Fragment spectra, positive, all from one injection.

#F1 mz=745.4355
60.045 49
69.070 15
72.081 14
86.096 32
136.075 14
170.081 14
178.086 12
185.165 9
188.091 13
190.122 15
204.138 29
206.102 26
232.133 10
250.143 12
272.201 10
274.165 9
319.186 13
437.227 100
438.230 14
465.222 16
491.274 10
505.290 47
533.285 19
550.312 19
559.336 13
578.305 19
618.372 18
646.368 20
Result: Main product ions: 505.290 C27H41N2O7+, 437.227 C22H33N2O7+, 206.102 C8H16NO5+, 204.138 C13H18NO+, 86.096 C5H12N+, 60.045 C2H6NO+. Ion C39H61N4O10+, likely [M+H]+ of C39H60N4O10; structure open. Class: Peptidomimetics. Elutes at 7.3 min.

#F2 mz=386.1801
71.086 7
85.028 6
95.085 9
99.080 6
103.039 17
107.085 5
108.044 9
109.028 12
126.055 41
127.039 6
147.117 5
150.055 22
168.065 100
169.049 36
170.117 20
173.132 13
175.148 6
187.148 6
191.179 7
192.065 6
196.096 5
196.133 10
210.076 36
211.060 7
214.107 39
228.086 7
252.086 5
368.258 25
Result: Fragments: 214.107 C10H16NO4+, 210.076 C10H12NO4+, 169.049 C8H9O4+, 168.065 C8H10NO3+, 150.055 C8H8NO2+, 126.055 C6H8NO2+. Ion formula C18H28NO8+; adduct and structure open. Elutes at 7.5 min.

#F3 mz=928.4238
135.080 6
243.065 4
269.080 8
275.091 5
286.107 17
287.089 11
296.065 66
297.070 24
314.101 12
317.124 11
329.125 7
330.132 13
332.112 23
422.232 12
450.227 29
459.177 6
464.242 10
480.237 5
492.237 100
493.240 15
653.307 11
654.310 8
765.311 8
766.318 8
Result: Unassigned. Elutes at 7.7 min.

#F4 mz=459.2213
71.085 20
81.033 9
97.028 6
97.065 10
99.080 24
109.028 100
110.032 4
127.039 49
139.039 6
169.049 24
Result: Fragment formulas: 127.039 C6H7O3+, 109.028 C6H5O2+. Ion formula C22H35O10+; adduct and structure open. Elutes at 7.8 min.

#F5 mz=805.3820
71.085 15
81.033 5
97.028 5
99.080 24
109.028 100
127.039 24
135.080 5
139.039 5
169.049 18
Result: Main product ions: 127.039 C6H7O3+, 109.028 C6H5O2+, 99.080 C6H11O+. Ion formula C38H61O18+; adduct and structure open. Elutes at 7.9 min.

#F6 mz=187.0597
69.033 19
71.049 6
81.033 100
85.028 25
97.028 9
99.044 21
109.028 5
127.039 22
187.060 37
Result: Peaks explained: 127.039 C6H7O3+, 99.044 C5H7O2+, 97.028 C5H5O2+, 85.028 C4H5O2+, 81.033 C5H5O+, 69.033 C4H5O+. Ion formula C8H11O5+; adduct and structure open. Elutes at 8.2 min.

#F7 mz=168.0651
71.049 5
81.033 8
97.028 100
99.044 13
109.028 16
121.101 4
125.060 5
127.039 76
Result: Assigned ions: 127.039 C6H7O3+, 109.028 C6H5O2+, 97.028 C5H5O2+. Ion formula C8H10NO3+; adduct and structure open. Elutes at 8.2 min.

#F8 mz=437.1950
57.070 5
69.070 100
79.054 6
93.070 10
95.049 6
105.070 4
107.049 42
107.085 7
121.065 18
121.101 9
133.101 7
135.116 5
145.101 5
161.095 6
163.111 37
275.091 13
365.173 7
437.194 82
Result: Main product ions: 107.049 C7H7O+, 69.070 C5H9+. Tentative composition C26H29O6+. Elutes at 8.4 min.

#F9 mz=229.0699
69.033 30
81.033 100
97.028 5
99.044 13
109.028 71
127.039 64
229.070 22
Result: Peaks explained: 109.028 C6H5O2+, 81.033 C5H5O+. Ion formula C10H13O6+; adduct and structure open. Elutes at 8.6 min.

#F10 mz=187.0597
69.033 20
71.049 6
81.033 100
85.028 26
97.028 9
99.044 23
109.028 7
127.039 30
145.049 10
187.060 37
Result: Main product ions: 127.039 C6H7O3+, 99.044 C5H7O2+, 85.028 C4H5O2+, 81.033 C5H5O+. Ion formula C8H11O5+; adduct and structure open. Elutes at 8.6 min.
Chance of each structure for C8H12O6 [M+H-H2O]+: CC(=O)OC1C(O)C2COC(O2)C1O (24%) | CC(=O)OC1C2OCC(O2)C(O)C1O (23%) | other (53%)

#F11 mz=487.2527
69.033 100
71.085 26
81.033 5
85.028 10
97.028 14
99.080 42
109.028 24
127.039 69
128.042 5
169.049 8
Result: Assigned ions: 127.039 C6H7O3+, 109.028 C6H5O2+, 99.080 C6H11O+, 97.028 C5H5O2+, 71.085 C5H11+, 69.033 C4H5O+. Ion formula C24H39O10+; adduct and structure open. Class: Saccharolipids. Elutes at 8.7 min.

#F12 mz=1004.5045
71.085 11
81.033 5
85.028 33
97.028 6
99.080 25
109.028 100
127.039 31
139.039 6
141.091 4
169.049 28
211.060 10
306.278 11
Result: Fragments: 169.049 C8H9O4+, 127.039 C6H7O3+, 109.028 C6H5O2+, 85.028 C4H5O2+. Ion C48H78NO21+, likely [M+NH4]+ of C48H74O21; structure open. Elutes at 8.8 min.

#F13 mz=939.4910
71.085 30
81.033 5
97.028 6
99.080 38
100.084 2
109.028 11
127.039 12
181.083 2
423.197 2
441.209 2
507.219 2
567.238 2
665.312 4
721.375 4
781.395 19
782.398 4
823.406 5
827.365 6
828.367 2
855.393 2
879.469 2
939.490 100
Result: Fragments: 827.365 C38H60NaO18+, 781.395 C38H62NaO15+, 127.039 C6H7O3+, 109.028 C6H5O2+, 99.080 C6H11O+, 71.085 C5H11+. Ion C46H76NaO18+, likely [M+Na]+ of C46H76O18; structure open. Class: Saccharolipids. Elutes at 8.9 min.

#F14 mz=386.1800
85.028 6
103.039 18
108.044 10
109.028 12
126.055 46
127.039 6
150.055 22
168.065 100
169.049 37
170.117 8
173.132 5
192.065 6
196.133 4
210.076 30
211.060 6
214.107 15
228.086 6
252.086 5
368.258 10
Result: Fragments: 210.076 C10H12NO4+, 169.049 C8H9O4+, 168.065 C8H10NO3+, 150.055 C8H8NO2+, 126.055 C6H8NO2+, 103.039 C4H7O3+. Ion formula C18H28NO8+; adduct and structure open. Elutes at 8.9 min.

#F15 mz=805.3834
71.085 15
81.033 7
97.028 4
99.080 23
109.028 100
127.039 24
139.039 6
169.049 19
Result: Main product ions: 127.039 C6H7O3+, 109.028 C6H5O2+. Ion formula C38H61O18+; adduct and structure open. Elutes at 8.9 min.

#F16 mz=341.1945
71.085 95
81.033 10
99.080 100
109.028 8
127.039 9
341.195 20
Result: Ion formula C18H29O6+; adduct and structure open. May be an in-source fragment. Elutes at 9.1 min.

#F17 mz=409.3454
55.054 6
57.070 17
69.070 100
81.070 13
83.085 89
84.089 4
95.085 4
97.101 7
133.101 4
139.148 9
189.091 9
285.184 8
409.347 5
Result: Peaks explained: 139.148 C10H19+, 97.101 C7H13+, 83.085 C6H11+, 81.070 C6H9+, 69.070 C5H9+, 57.070 C4H9+. Ion formula C29H45O+; adduct and structure open. Class: Steroids and steroid derivatives. Elutes at 9.1 min.

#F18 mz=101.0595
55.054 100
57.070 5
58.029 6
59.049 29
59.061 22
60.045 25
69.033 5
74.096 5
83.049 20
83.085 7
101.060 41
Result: Fragments: 83.049 C5H7O+, 59.049 C3H7O+, 55.054 C4H7+. Ion formula C5H9O2+; adduct and structure open. Class: Lactones. May be an in-source fragment. Elutes at 9.3 min.

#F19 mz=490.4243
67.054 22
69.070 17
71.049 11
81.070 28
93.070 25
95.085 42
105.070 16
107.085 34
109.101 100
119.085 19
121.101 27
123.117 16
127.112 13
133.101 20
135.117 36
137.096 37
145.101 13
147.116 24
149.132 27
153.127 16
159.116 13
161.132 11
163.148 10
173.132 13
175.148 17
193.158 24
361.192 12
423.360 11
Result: Assigned ions: 137.096 C9H13O+, 109.101 C8H13+, 95.085 C7H11+. Ion formula C31H56NO3+; adduct and structure open. Elutes at 9.3 min.

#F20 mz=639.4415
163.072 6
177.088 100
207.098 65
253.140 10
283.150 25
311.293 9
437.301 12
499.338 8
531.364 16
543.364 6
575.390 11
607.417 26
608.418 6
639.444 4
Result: No annotation. Elutes at 9.3 min.

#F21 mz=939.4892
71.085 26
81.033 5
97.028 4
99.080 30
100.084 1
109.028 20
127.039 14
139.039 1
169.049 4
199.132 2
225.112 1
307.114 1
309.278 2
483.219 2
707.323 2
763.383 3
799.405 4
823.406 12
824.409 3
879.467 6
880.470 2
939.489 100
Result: Peaks explained: 879.467 C44H72NaO16+, 823.406 C40H64NaO16+, 127.039 C6H7O3+, 109.028 C6H5O2+, 99.080 C6H11O+, 71.085 C5H11+. Ion C46H76NaO18+, likely [M+Na]+ of C46H76O18; structure open. Elutes at 9.3 min.

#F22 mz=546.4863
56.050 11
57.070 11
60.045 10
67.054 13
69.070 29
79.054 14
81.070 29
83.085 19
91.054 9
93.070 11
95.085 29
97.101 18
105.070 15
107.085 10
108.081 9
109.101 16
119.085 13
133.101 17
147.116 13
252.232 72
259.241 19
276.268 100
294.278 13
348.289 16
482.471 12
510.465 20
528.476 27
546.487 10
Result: Peaks explained: 276.268 C19H34N+, 252.232 C16H30NO+, 81.070 C6H9+, 69.070 C5H9+. Ion formula C35H64NO3+; adduct and structure open. Elutes at 9.5 min.

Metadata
Organism or sample type: Alternaria
Instrument: Q Exactive
Study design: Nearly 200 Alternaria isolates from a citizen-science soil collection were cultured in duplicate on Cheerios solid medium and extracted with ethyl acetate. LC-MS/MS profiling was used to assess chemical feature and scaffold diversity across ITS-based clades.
Time: 3 weeks
Material: fungal culture extract
Method: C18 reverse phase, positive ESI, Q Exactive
Extract: ethyl acetate
Data set: Chemical and Genetic Fungal Diversity
Repository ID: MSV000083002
